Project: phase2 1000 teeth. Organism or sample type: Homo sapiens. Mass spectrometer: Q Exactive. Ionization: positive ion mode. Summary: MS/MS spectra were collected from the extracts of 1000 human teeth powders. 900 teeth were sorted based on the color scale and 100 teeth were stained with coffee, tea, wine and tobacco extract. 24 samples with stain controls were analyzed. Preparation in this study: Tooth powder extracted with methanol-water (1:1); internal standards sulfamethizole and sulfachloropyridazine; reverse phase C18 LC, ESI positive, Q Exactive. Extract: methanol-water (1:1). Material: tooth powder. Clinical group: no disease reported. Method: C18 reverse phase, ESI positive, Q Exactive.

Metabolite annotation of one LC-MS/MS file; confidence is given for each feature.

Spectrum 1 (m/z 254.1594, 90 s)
[87.044[2%]|89.060[34%] [C4H9O2+]|107.070[2%]|113.060[19%] [C6H9O2+]|131.070[100%] [C6H11O3+]|133.086[24%] [C6H13O3+]|151.096[80%] [C6H15O4+]|219.123[3%]|237.133[12%] [C10H21O6+ (loss of NH3)]]
ID: Ion formula C10H24NO6+; adduct and structure open.

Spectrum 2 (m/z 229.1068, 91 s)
[87.044[6%] [C4H7O2+]|95.085[100%] [C7H11+]|97.065[26%] [C6H9O+]|111.080[11%] [C7H11O+]|116.070[6%]|123.044[10%] [C7H7O2+]|123.080[10%] [C8H11O+]|125.060[6%] [C7H9O2+]|137.096[13%] [C9H13O+ (loss of C2H4O4)]|139.075[11%] [C8H11O2+ (loss of C3H6O3)]|147.080[10%] [C10H11O+ (loss of CH6O4)]|151.039[9%] [C8H7O3+ (loss of C3H10O2)]|155.106[10%] [C9H15O2+ (loss of C2H2O3)]|165.091[41%] [C10H13O2+ (loss of CH2O2 + H2O)]|167.070[20%] [C9H11O3+ (loss of C2H6O2)]|183.101[19%] [C10H15O3+ (loss of CH2O2)]|211.096[20%] [C11H15O4+ (loss of H2O)]|229.106[51%] [C11H17O5+ (precursor)]]
ID: Likely formula C11H16O5 ([M+H]+, ion C11H17O5+).

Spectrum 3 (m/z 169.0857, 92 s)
[79.054[5%] [C6H7+ (loss of C3H6O3)]|81.070[34%] [C6H9+ (loss of C3H4O3)]|90.063[6%]|93.070[58%] [C7H9+ (loss of C2H4O3)]|95.085[25%] [C7H11+ (loss of C2H2O3)]|99.080[18%]|105.070[14%] [C8H9+ (loss of CH2O2 + H2O)]|107.085[5%] [C8H11+ (loss of CH2O3)]|109.065[19%] [C7H9O+ (loss of C2H4O2)]|111.044[21%] [C6H7O2+ (loss of C3H6O)]|123.080[45%] [C8H11O+ (loss of CH2O2)]|127.075[5%] [C7H11O2+ (loss of C2H2O)]|133.065[7%] [C9H9O+ (loss of 2 H2O)]|141.055[4%]|141.091[25%] [C8H13O2+ (loss of CO)]|151.075[16%] [C9H11O2+ (loss of H2O)]|152.099[5%]|169.086[100%] [C9H13O3+ (precursor)]]
ID: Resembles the [M+H]+ spectrum of Terrein (CCCC1CC(=O)C(=O)C1=O, m/z 155.0703); the precursor differs by +CH2. Ion C9H13O3+, neutral C9H12O3. The link is tentative.

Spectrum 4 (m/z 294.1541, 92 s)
[87.044[19%] [C4H7O2+]|95.085[5%] [C7H11+]|97.065[6%] [C6H9O+]|111.044[42%] [C6H7O2+]|125.060[39%] [C7H9O2+]|127.075[5%] [C7H11O2+]|129.054[18%] [C6H9O3+]|143.070[21%] [C7H11O3+]|153.054[16%] [C8H9O3+]|157.050[4%] [C7H9O4+]|169.086[36%] [C9H13O3+]|171.065[28%]|197.081[38%] [C10H13O4+ (loss of C2H11NO3)]|201.075[4%] [C9H13O5+ (loss of C3H11NO2)]|215.091[97%] [C10H15O5+ (loss of C2H9NO2)]|231.122[4%] [C11H19O5+ (loss of CH5NO2)]|259.117[100%] [C12H19O6+ (loss of H2O + NH3)]|277.128[9%] [C12H21O7+ (loss of NH3)]]
ID: Likely formula C12H20O7 ([M+NH4]+, ion C12H24NO7+).

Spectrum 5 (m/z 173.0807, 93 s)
[79.054[4%]|81.070[27%] [C6H9+ (loss of C2H4O4)]|85.065[3%]|99.044[9%] [C5H7O2+ (loss of C3H6O2)]|99.080[24%] [C6H11O+ (loss of C2H2O3)]|109.065[46%] [C7H9O+ (loss of CH2O2 + H2O)]|127.075[100%] [C7H11O2+ (loss of CH2O2)]|155.070[9%] [C8H11O3+ (loss of H2O)]|173.080[16%] [C8H13O4+ (precursor)]]
ID: Ion formula C8H13O4+; adduct and structure open.

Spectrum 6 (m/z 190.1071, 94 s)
[81.070[6%] [C6H9+]|99.044[4%] [C5H7O2+ (loss of C3H9NO2)]|99.080[12%] [C6H11O+ (loss of C2H5NO3)]|109.065[13%] [C7H9O+ (loss of CH7NO3)]|117.091[1%]|127.075[99%] [C7H11O2+ (loss of CH5NO2)]|145.086[2%]|155.070[15%] [C8H11O3+ (loss of H2O + NH3)]|173.081[100%] [C8H13O4+ (loss of NH3)]|190.107[1%] [C8H16NO4+ (precursor)]]
ID: Ion formula C8H16NO4+; adduct and structure open.

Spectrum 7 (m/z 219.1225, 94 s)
[85.065[91%] [C5H9O+]|87.044[2%]|89.060[6%] [C4H9O2+]|95.049[3%]|99.044[11%] [C5H7O2+]|107.070[2%]|113.060[100%] [C6H9O2+]|131.070[4%] [C6H11O3+ (loss of C4H8O2)]|141.054[1%]|157.086[36%] [C8H13O3+ (loss of C2H6O2)]|201.112[7%] [C10H17O4+ (loss of H2O)]|219.122[4%] [C10H19O5+ (precursor)]]
ID: Ion formula C10H19O5+; adduct and structure open.

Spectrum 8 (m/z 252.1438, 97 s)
[83.049[2%]|87.044[41%] [C4H7O2+]|89.060[13%] [C4H9O2+]|101.059[100%] [C5H9O2+]|103.075[3%]|127.075[2%]|129.054[51%] [C6H9O3+]|131.070[10%] [C6H11O3+]|133.086[7%] [C6H13O3+]|145.086[2%]|151.096[2%]|171.101[12%] [C9H15O3+ (loss of CH7NO3)]|189.112[64%] [C9H17O4+ (loss of CH5NO2)]|207.122[5%] [C9H19O5+ (loss of CH3NO)]|235.117[1%]]
ID: Ion formula C10H22NO6+; adduct and structure open.

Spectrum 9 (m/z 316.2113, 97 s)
[81.070[6%] [C6H9+]|84.081[4%] [C5H10N+]|95.085[1%]|102.091[100%] [C5H12NO+]|115.039[4%] [C5H7O3+]|123.117[24%] [C9H15+]|128.107[4%] [C7H14NO+]|133.049[1%]|184.169[2%]|316.211[54%] [C16H30NO5+ (precursor)]]
ID: Likely formula C16H29NO5 ([M+H]+, ion C16H30NO5+). Likely class: Fatty Acyls.
Candidates for C16H29NO5 [M+H]+, with the chance of each: COC(=O)CCC(=O)OCCN1C(C)(C)CC(O)CC1(C)C (0.11); CC1(C)CC(OC(=O)CCCC(=O)O)CC(C)(C)N1CCO (in silico) (0.03); COC(=O)CCC(=O)OC1CC(C)(C)N(CCO)C(C)(C)C1 (in silico) (0.03); none of these (0.83)

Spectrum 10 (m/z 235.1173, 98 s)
[75.044[2%]|83.049[3%]|85.028[2%]|87.044[39%] [C4H7O2+]|89.060[14%] [C4H9O2+]|101.060[100%] [C5H9O2+]|103.075[2%]|127.075[1%]|129.054[59%] [C6H9O3+]|131.070[6%] [C6H11O3+]|133.086[5%] [C6H13O3+]|145.086[1%]|151.096[1%]|171.101[4%] [C9H15O3+ (loss of CH2O2 + H2O)]|189.112[13%] [C9H17O4+ (loss of CH2O2)]]
ID: Ion formula C10H19O6+; adduct and structure open.

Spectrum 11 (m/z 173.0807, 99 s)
[79.054[4%] [C6H7+ (loss of C2H6O4)]|81.070[25%] [C6H9+ (loss of C2H4O4)]|83.049[1%] [C5H7O+ (loss of C3H6O3)]|83.085[1%]|85.065[7%] [C5H9O+ (loss of C3H4O3)]|87.044[8%] [C4H7O2+ (loss of C4H6O2)]|99.044[10%] [C5H7O2+ (loss of C3H6O2)]|99.080[23%] [C6H11O+ (loss of C2H2O3)]|101.060[1%] [C5H9O2+ (loss of C3H4O2)]|109.065[45%] [C7H9O+ (loss of CH2O2 + H2O)]|113.060[10%] [C6H9O2+ (loss of C2H4O2)]|127.075[100%] [C7H11O2+ (loss of CH2O2)]|137.059[3%] [C8H9O2+ (loss of 2 H2O)]|145.086[1%] [C7H13O3+ (loss of CO)]|155.070[13%] [C8H11O3+ (loss of H2O)]|155.106[2%]|173.080[20%] [C8H13O4+ (precursor)]]
ID: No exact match. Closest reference: Terrein, CCCC1CC(=O)C(=O)C1=O ([M+H]+ 155.0703), shifted by +18.0106 (+H2O). Ion formula C8H13O4+. The link is tentative.

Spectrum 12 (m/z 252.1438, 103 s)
[83.049[2%]|87.044[46%] [C4H7O2+]|89.060[14%] [C4H9O2+]|101.060[100%] [C5H9O2+]|103.075[4%]|113.059[1%]|127.075[2%]|129.054[52%] [C6H9O3+]|131.070[11%] [C6H11O3+]|133.086[8%] [C6H13O3+]|145.086[3%]|151.096[2%]|171.101[12%] [C9H15O3+ (loss of CH7NO3)]|173.080[2%]|189.112[70%] [C9H17O4+ (loss of CH5NO2)]|207.123[5%] [C9H19O5+ (loss of CH3NO)]|217.107[2%]|235.118[2%]]
ID: Likely formula C10H18O6 ([M+NH4]+, ion C10H22NO6+).

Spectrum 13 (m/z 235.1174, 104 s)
[83.049[5%] [C5H7O+]|87.044[40%] [C4H7O2+]|89.060[16%] [C4H9O2+]|101.060[100%] [C5H9O2+]|103.075[6%] [C5H11O2+]|115.075[5%] [C6H11O2+]|127.075[5%] [C7H11O2+]|129.054[70%] [C6H9O3+]|131.070[7%] [C6H11O3+]|133.086[6%] [C6H13O3+]|145.086[6%] [C7H13O3+ (loss of C3H6O3)]|151.096[5%] [C6H15O4+ (loss of C4H4O2)]|171.102[5%] [C9H15O3+ (loss of CH2O2 + H2O)]|173.081[11%] [C8H13O4+ (loss of C2H6O2)]|189.112[13%] [C9H17O4+ (loss of CH2O2)]|200.099[4%]|217.107[9%] [C10H17O5+ (loss of H2O)]|218.111[3%]]
ID: Ion formula C10H19O6+; adduct and structure open.

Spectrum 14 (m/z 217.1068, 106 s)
[81.070[9%] [C6H9+]|87.044[8%] [C4H7O2+]|97.065[9%] [C6H9O+]|99.080[32%] [C6H11O+]|109.065[18%] [C7H9O+]|111.044[8%] [C6H7O2+]|111.080[7%] [C7H11O+]|113.060[11%] [C6H9O2+]|115.075[12%] [C6H11O2+]|127.075[100%] [C7H11O2+ (loss of C3H6O3)]|129.054[6%] [C6H9O3+ (loss of C4H8O2)]|155.070[11%] [C8H11O3+ (loss of C2H6O2)]|167.070[9%] [C9H11O3+ (loss of CH6O2)]|171.101[10%] [C9H15O3+ (loss of CH2O2)]|173.081[13%] [C8H13O4+ (loss of C2H4O)]|189.074[8%]|199.096[16%] [C10H15O4+ (loss of H2O)]|217.107[23%] [C10H17O5+ (precursor)]]
ID: Ion formula C10H17O5+; adduct and structure open.

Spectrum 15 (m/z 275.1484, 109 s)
[79.054[2%]|81.070[8%] [C6H9+]|87.044[2%]|89.060[14%] [C4H9O2+]|95.085[18%] [C7H11+]|97.065[100%] [C6H9O+]|123.080[12%] [C8H11O+]|125.060[22%] [C7H9O2+]|127.075[4%]|133.086[8%] [C6H13O3+]|141.091[3%]|151.076[4%] [C9H11O2+]|151.096[7%] [C6H15O4+]|169.086[23%] [C9H13O3+]|211.133[2%]|229.143[3%]|257.138[2%]|275.148[4%] [C13H23O6+ (precursor)]]
ID: Ion formula C13H23O6+; adduct and structure open.

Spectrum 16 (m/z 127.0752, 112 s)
[79.054[17%] [C6H7+ (loss of CH4O2)]|81.034[3%]|81.070[75%] [C6H9+ (loss of CH2O2)]|82.029[1%]|82.065[3%]|83.049[8%] [C5H7O+ (loss of C2H4O)]|84.045[1%]|84.960[6%]|85.028[9%] [C4H5O2+ (loss of C3H6)]|85.065[11%] [C5H9O+ (loss of C2H2O)]|85.964[2%]|95.049[5%] [C6H7O+ (loss of CH4O)]|99.044[12%] [C5H7O2+ (loss of C2H4)]|99.080[100%] [C6H11O+ (loss of CO)]|109.028[7%]|109.065[32%] [C7H9O+ (loss of H2O)]|109.101[10%]|127.075[62%] [C7H11O2+ (precursor)]]
ID: Ion formula C7H11O2+; adduct and structure open.

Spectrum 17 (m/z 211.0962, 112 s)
[105.070[6%] [C8H9+]|107.049[2%]|121.065[2%]|123.080[1%]|133.065[20%] [C9H9O+ (loss of C2H6O3)]|137.059[100%] [C8H9O2+ (loss of C3H6O2)]|149.059[3%]|163.075[13%] [C10H11O2+ (loss of CH4O2)]|175.075[1%]|193.086[2%]|194.113[2%]|211.096[42%] [C11H15O4+ (precursor)]]
ID: Ion formula C11H15O4+; adduct and structure open.

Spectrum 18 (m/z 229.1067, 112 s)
[95.085[100%] [C7H11+]|97.065[17%] [C6H9O+]|109.101[9%] [C8H13+]|121.101[7%] [C9H13+]|123.044[5%] [C7H7O2+]|123.080[26%] [C8H11O+]|125.059[8%] [C7H9O2+]|137.096[16%] [C9H13O+ (loss of C2H4O4)]|141.054[20%] [C7H9O3+ (loss of C4H8O2)]|141.091[15%] [C8H13O2+ (loss of C3H4O3)]|143.070[7%] [C7H11O3+ (loss of C4H6O2)]|155.106[8%] [C9H15O2+ (loss of C2H2O3)]|165.091[23%] [C10H13O2+ (loss of CH2O2 + H2O)]|169.086[12%] [C9H13O3+ (loss of C2H4O2)]|183.101[56%] [C10H15O3+ (loss of CH2O2)]|193.086[8%] [C11H13O3+ (loss of 2 H2O)]|211.096[32%] [C11H15O4+ (loss of H2O)]|229.106[39%] [C11H17O5+ (precursor)]]
ID: Ion formula C11H17O5+; adduct and structure open.

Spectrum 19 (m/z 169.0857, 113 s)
[79.054[1%]|81.070[6%] [C6H9+ (loss of C3H4O3)]|93.070[1%]|95.085[61%] [C7H11+ (loss of C2H2O3)]|97.101[11%] [C7H13+ (loss of C2O3)]|99.080[3%]|109.065[13%] [C7H9O+ (loss of C2H4O2)]|111.044[2%]|123.080[100%] [C8H11O+ (loss of CH2O2)]|141.091[31%] [C8H13O2+ (loss of CO)]|151.075[8%] [C9H11O2+ (loss of H2O)]|169.086[16%] [C9H13O3+ (precursor)]]
ID: Ion formula C9H13O3+; adduct and structure open.
Candidates, with the chance of each: 4,7-dioxononanoic acid, CCC(=O)CCC(=O)CCC(=O)O as [M+H-H2O]+ (0.07); Epoxyoxophorone, CC1(C)CC(=O)C2OC2(C)C1=O as [M+H]+ (0.04); none of these (0.89)

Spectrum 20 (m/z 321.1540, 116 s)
[83.049[2%]|87.044[10%] [C4H7O2+]|89.060[100%] [C4H9O2+]|97.065[3%]|107.070[4%]|111.044[36%] [C6H7O2+]|125.059[27%] [C7H9O2+]|127.075[2%]|133.086[95%] [C6H13O3+]|143.070[7%] [C7H11O3+]|151.096[24%] [C6H15O4+]|153.054[3%]|169.086[11%] [C9H13O3+]|171.065[17%] [C8H11O4+]|197.080[25%]|215.091[22%] [C10H15O5+]|303.143[9%] [C14H23O7+ (loss of H2O)]|321.153[2%] [C14H25O8+ (precursor)]]
ID: Ion formula C14H25O8+; adduct and structure open.

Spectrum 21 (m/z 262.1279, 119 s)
[89.060[70%] [C4H9O2+]|107.070[1%]|111.044[17%] [C6H7O2+]|113.023[2%]|113.059[4%] [C6H9O2+]|129.054[3%]|133.086[69%] [C6H13O3+]|142.159[2%]|143.162[4%]|157.049[25%] [C7H9O4+]|160.189[1%]|186.168[3%]|199.096[3%]|201.075[4%]|227.091[4%]|245.101[100%] [C11H17O6+ (loss of NH3)]]
ID: Ion formula C11H20NO6+; adduct and structure open.

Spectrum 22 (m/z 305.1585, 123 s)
[81.070[7%] [C6H9+]|89.060[26%] [C4H9O2+]|99.044[10%] [C5H7O2+]|99.080[21%] [C6H11O+]|109.065[17%] [C7H9O+]|113.060[17%] [C6H9O2+]|127.075[57%] [C7H11O2+]|133.086[12%] [C6H13O3+]|151.096[10%] [C6H15O4+]|153.091[8%] [C9H13O2+]|155.070[7%] [C8H11O3+]|171.101[20%] [C9H15O3+]|181.086[16%]|199.096[100%] [C10H15O4+]|243.122[10%] [C12H19O5+ (loss of C2H6O2)]|261.133[7%] [C12H21O6+ (loss of C2H4O)]|287.148[19%] [C14H23O6+ (loss of H2O)]|305.158[16%] [C14H25O7+ (precursor)]]
ID: Likely formula C14H24O7 ([M+H]+, ion C14H25O7+).

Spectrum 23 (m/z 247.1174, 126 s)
[87.044[2%]|89.060[100%] [C4H9O2+]|97.065[1%]|107.070[2%]|113.060[58%] [C6H9O2+]|115.039[3%]|127.075[1%]|133.086[62%] [C6H13O3+]|141.091[5%] [C8H13O2+]|159.065[34%] [C7H11O4+ (loss of C4H8O2)]|185.081[1%]|203.091[2%]|247.117[40%] [C11H19O6+ (precursor)]]
ID: Tentative composition C11H19O6+.

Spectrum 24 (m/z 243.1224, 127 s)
[87.044[10%] [C4H7O2+]|95.085[9%] [C7H11+]|107.085[17%] [C8H11+]|109.065[10%] [C7H9O+]|109.101[42%] [C8H13+]|111.080[94%] [C7H11O+]|113.060[54%] [C6H9O2+]|125.096[12%] [C8H13O+]|137.096[19%] [C9H13O+]|151.112[10%] [C10H15O+ (loss of C2H4O4)]|153.091[72%] [C9H13O2+ (loss of C3H6O3)]|155.070[14%] [C8H11O3+ (loss of C4H8O2)]|155.106[12%] [C9H15O2+ (loss of C3H4O3)]|179.107[14%] [C11H15O2+ (loss of CH2O2 + H2O)]|181.086[100%] [C10H13O3+ (loss of C2H6O2)]|197.117[38%] [C11H17O3+ (loss of CH2O2)]|225.112[22%] [C12H17O4+ (loss of H2O)]|243.122[46%] [C12H19O5+ (precursor)]]
ID: Ion formula C12H19O5+; adduct and structure open.

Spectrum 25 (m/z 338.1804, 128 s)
[87.044[2%]|89.059[13%] [C4H9O2+]|97.065[100%] [C6H9O+]|125.059[2%]|133.085[12%] [C6H13O3+]|143.070[8%] [C7H11O3+]|151.096[15%] [C6H15O4+]|153.054[1%]|169.085[18%] [C9H13O3+]|171.101[4%]|187.096[13%] [C9H15O4+]|215.091[15%]|275.148[100%] [C13H23O6+ (loss of CH5NO2)]|303.143[3%]|321.153[9%] [C14H25O8+ (loss of NH3)]]
ID: Likely formula C14H24O8 ([M+NH4]+, ion C14H28NO8+).

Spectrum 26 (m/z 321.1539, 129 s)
[87.044[2%]|89.060[12%] [C4H9O2+]|97.065[100%] [C6H9O+]|125.059[3%]|133.086[9%] [C6H13O3+]|143.070[7%] [C7H11O3+]|151.096[9%] [C6H15O4+]|169.086[16%] [C9H13O3+]|171.101[2%]|187.096[10%] [C9H15O4+]|215.091[9%] [C10H15O5+]|275.148[53%] [C13H23O6+ (loss of CH2O2)]]
ID: Likely formula C14H24O8 ([M+H]+, ion C14H25O8+).

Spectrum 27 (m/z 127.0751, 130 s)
[79.054[28%] [C6H7+ (loss of CH4O2)]|81.070[100%] [C6H9+ (loss of CH2O2)]|82.065[4%]|83.049[6%] [C5H7O+ (loss of C2H4O)]|84.960[5%]|85.028[1%]|85.065[5%] [C5H9O+ (loss of C2H2O)]|85.963[1%]|99.044[3%]|99.080[44%] [C6H11O+ (loss of CO)]|102.970[1%]|109.028[3%]|109.065[44%] [C7H9O+ (loss of H2O)]|109.101[11%]|127.075[73%] [C7H11O2+ (precursor)]]
ID: Ion formula C7H11O2+; adduct and structure open. May be an in-source fragment.

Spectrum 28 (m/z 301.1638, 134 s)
[89.060[20%] [C4H9O2+]|95.085[8%] [C7H11+]|113.060[15%] [C6H9O2+]|121.065[13%] [C8H9O+]|123.044[7%] [C7H7O2+]|123.080[100%] [C8H11O+]|133.086[17%] [C6H13O3+]|151.075[9%] [C9H11O2+]|167.070[23%] [C9H11O3+]|167.106[8%] [C10H15O2+]|195.101[35%] [C11H15O3+]|213.075[9%] [C10H13O5+ (loss of C5H12O)]|213.111[7%] [C11H17O4+ (loss of C4H8O2)]|226.098[7%]|273.095[16%]|283.116[10%]|283.153[16%] [C15H23O5+ (loss of H2O)]|301.160[21%]]
ID: Tentative composition C15H25O6+.

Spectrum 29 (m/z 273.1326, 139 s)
[89.060[17%] [C4H9O2+]|95.049[1%]|95.085[1%]|97.065[7%] [C6H9O+]|99.044[3%]|111.080[1%]|113.060[11%] [C6H9O2+]|123.044[39%] [C7H7O2+]|133.086[10%] [C6H13O3+]|139.075[6%] [C8H11O2+]|141.054[1%]|157.086[1%]|167.070[100%] [C9H11O3+]|185.081[10%] [C9H13O4+ (loss of C4H8O2)]|211.096[4%]|273.133[12%] [C13H21O6+ (precursor)]]
ID: Tentative composition C13H21O6+.
